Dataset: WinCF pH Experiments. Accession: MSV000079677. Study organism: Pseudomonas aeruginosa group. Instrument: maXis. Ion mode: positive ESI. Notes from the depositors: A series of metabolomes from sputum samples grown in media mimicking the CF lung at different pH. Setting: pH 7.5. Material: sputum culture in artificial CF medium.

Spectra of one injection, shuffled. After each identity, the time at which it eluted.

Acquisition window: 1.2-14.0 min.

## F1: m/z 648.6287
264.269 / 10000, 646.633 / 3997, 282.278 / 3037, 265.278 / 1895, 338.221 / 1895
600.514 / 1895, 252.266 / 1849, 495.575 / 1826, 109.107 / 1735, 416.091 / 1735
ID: Level 3: Cer 18:1;O2/24:1 | C42H81NO3 | [M+H]+. RT = 11.14 min.
Peak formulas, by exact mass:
  282.278 C18H36NO+
  264.269 C18H34N+

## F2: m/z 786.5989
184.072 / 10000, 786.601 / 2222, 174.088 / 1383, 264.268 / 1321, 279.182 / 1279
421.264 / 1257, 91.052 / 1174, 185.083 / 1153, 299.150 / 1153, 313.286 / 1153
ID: [M+H]+ of PC 36:2, C44H84NO8P (rule-based lipid annotation). Only the total of carbons and double bonds is known. RT = 6.74 min.
Peak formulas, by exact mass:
  786.601 C44H85NO8P+ (precursor)
  279.182 C16H25NO3+•
  264.268 C18H34N+
  185.083 C12H11NO+•

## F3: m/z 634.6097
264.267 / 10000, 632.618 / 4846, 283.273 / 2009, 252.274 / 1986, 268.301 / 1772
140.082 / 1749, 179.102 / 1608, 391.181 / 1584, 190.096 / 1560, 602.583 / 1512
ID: Level 3: Cer 18:1;O2/23:1 | C41H79NO3 | [M+H]+. RT = 12.20 min.
Peak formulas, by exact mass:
  602.583 C40H76NO2+
  268.301 C18H38N+
  264.267 C18H34N+

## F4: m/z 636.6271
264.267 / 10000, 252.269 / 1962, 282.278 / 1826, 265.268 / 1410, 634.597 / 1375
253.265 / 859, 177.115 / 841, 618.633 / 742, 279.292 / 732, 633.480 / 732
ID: Lipid: Cer 18:1;O2/23:0 (C41H81NO3, [M+H]+). Double-bond positions are not determined. RT = 11.54 min.
Peak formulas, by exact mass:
  282.278 C18H36NO+
  264.267 C18H34N+
  252.269 C17H34N+

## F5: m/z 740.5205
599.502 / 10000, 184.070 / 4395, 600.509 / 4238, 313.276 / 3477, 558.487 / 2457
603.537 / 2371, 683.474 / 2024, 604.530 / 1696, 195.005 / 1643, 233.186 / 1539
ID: The ion is C41H75NO8P+. Class: Glycerophospholipids. Confidence 0.96. RT = 8.67 min.
Peak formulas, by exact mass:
  604.530 C38H70NO4+
  603.537 C39H71O4+
  600.509 C35H71NO4P+
  599.502 C39H67O4+
  558.487 C36H64NO3+
  313.276 C22H35N+•
  195.005 C5H8O6P+

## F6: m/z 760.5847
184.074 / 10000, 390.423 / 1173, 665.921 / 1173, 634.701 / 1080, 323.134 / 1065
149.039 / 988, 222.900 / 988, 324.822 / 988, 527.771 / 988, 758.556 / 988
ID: PC 34:1, C42H82NO8P, [M+H]+; phosphatidylcholine by its class-specific fragments. RT = 13.45 min

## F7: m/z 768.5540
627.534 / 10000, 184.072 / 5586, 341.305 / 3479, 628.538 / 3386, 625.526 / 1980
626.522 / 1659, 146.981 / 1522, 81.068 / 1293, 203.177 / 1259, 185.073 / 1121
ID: The ion is C43H79NO8P+. Class: Glycerophospholipids. Confidence 0.97. RT = 8.87 min.
Peak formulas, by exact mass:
  627.534 C41H71O4+
  626.522 C37H73NO4P+
  341.305 C21H41O3+

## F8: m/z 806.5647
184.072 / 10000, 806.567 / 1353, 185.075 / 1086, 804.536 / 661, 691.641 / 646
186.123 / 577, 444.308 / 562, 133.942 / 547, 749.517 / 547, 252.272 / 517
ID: PC 38:6, C46H80NO8P, [M+H]+; phosphatidylcholine by its class-specific fragments. RT = 8.13 min

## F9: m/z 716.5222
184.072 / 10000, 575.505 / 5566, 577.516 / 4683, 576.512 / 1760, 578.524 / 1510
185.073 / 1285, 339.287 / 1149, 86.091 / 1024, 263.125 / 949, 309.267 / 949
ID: The ion is C39H75NO8P+. Class: Glycerophospholipids. Confidence 0.98. RT = 11.19 min.
Peak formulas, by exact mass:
  577.516 C37H69O4+
  576.512 C33H71NO4P+
  575.505 C37H67O4+
  339.287 C21H39O3+

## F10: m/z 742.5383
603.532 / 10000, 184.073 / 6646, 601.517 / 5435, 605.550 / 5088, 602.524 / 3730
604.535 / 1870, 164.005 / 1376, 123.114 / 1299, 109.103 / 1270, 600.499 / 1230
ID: The ion is C41H77NO8P+. Class: Glycerophospholipids. Confidence 0.99. RT = 10.45 min.
Peak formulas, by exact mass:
  605.550 C39H73O4+
  603.532 C39H71O4+
  602.524 C35H73NO4P+
  601.517 C39H69O4+
  600.499 C38H66NO4+
